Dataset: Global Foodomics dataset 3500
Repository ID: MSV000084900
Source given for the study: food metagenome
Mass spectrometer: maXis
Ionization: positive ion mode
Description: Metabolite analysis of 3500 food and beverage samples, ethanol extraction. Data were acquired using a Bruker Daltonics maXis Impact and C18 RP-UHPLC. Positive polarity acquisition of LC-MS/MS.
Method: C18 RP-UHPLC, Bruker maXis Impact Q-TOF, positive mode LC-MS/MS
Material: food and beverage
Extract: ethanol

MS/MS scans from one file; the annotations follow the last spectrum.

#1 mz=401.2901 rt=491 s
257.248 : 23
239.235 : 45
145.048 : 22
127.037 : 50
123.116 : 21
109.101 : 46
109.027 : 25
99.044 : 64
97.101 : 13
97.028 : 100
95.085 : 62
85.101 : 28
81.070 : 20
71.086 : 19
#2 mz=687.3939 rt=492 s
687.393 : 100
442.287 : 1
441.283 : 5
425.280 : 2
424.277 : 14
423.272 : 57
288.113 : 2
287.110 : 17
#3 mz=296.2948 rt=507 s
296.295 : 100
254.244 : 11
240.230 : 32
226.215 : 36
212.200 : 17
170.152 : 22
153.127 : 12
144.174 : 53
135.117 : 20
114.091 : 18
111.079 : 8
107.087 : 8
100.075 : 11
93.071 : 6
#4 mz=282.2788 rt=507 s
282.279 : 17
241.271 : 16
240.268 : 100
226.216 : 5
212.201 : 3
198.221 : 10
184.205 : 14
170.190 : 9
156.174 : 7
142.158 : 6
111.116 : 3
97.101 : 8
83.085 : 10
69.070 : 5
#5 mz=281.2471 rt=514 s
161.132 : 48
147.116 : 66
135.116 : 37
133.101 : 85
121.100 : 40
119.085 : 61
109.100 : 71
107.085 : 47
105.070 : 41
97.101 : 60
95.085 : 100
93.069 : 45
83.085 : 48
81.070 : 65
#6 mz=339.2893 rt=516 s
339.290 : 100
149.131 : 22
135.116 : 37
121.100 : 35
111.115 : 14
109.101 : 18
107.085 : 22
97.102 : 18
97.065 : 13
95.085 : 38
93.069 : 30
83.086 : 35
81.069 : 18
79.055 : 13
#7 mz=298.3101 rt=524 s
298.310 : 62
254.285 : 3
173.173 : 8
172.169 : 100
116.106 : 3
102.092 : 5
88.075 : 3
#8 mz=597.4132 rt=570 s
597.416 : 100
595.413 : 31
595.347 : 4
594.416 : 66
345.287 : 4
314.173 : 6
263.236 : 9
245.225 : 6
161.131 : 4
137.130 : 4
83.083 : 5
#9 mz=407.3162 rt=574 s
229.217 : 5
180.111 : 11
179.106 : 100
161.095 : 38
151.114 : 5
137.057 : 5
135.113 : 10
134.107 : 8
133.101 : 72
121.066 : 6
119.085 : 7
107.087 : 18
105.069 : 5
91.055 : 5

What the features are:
1 (401.2901): Composition C22H41O6+; not identified further.
Peak assignments: 71.086 C5H11+; 81.070 C6H9+; 85.101 C6H13+; 95.085 C7H11+; 97.028 C5H5O2+; 97.101 C7H13+; 99.044 C5H7O2+; 109.027 C6H5O2+; 109.101 C8H13+; 123.116 C9H15+; 145.048 C6H9O4+; 239.235 C16H31O+
2 (687.3939): Likely formula C33H60O13 ([M+Na]+, ion C33H60NaO13+). Class: Saccharolipids. Estimated probability 0.95.
Peak assignments: 423.272 C24H39O6+; 687.393 C33H60NaO13+ (precursor)
3 (296.2948): Composition C19H38NO+; not identified further. Estimated probability 0.95.
Peak assignments: 100.075 C5H10NO+; 111.079 C7H11O+; 114.091 C6H12NO+; 144.174 C9H22N+; 153.127 C10H17O+; 212.200 C13H26NO+ loss of C6H12; 226.215 C14H28NO+ loss of C5H10; 296.295 C19H38NO+ (precursor)
4 (282.2788): Composition C18H36NO+; not identified further.
Peak assignments: 69.070 C5H9+; 83.085 C6H11+; 97.101 C7H13+; 142.158 C9H20N+; 156.174 C10H22N+; 170.190 C11H24N+; 184.205 C12H26N+ loss of C6H10O; 198.221 C13H28N+ loss of C5H8O; 226.216 C14H28NO+ loss of C4H8; 240.268 C16H34N+ loss of C2H2O; 282.279 C18H36NO+ (precursor)
Possible structures for C18H35NO [M+H]+ (probability): 16% CCCCCCC=CCCCCCCCCNC(C)=O (in silico); 84% not listed
5 (281.2471): Composition C18H33O2+; not identified further. Class: Fatty Acyls.
Peak assignments: 81.070 C6H9+; 83.085 C6H11+; 93.069 C7H9+; 95.085 C7H11+; 97.101 C7H13+; 105.070 C8H9+; 107.085 C8H11+; 109.100 C8H13+; 119.085 C9H11+; 121.100 C9H13+; 133.101 C10H13+; 135.116 C10H15+; 147.116 C11H15+
6 (339.2893): Composition C21H39O3+; not identified further. Class: Glycerolipids.
Peak assignments: 79.055 C6H7+; 81.069 C6H9+; 83.086 C6H11+; 93.069 C7H9+; 95.085 C7H11+; 97.065 C6H9O+; 107.085 C8H11+; 109.101 C8H13+; 121.100 C9H13+; 135.116 C10H15+; 149.131 C11H17+; 339.290 C21H39O3+ (precursor)
7 (298.3101): Likely formula C19H39NO ([M+H]+, ion C19H40NO+).
Peak assignments: 102.092 C5H12NO+; 172.169 C10H22NO+; 298.310 C19H40NO+ (precursor)
Possible structures for C19H39NO [M+H]+ (probability): 12% N-nonyldecanamide, CCCCCCCCCNC(=O)CCCCCCCCC; 9% N-(7-methyloctyl)decanamide, CCCCCCCCCC(=O)NCCCCCCC(C)C; 79% not listed
8 (597.4132): Unassigned.
9 (407.3162): Likely formula C25H42O4 ([M+H]+, ion C25H43O4+). Estimated probability 0.92.
Peak assignments: 105.069 C8H9+; 119.085 C9H11+; 133.101 C10H13+; 161.095 C11H13O+; 179.106 C11H15O2+
Possible structures for C25H42O4 [M+H]+ (probability): 21% CCCCCCCCCCCCCC(=O)OC1CC(C)(C)C2=CC(=O)OC2(C)C1 (in silico); 79% not listed
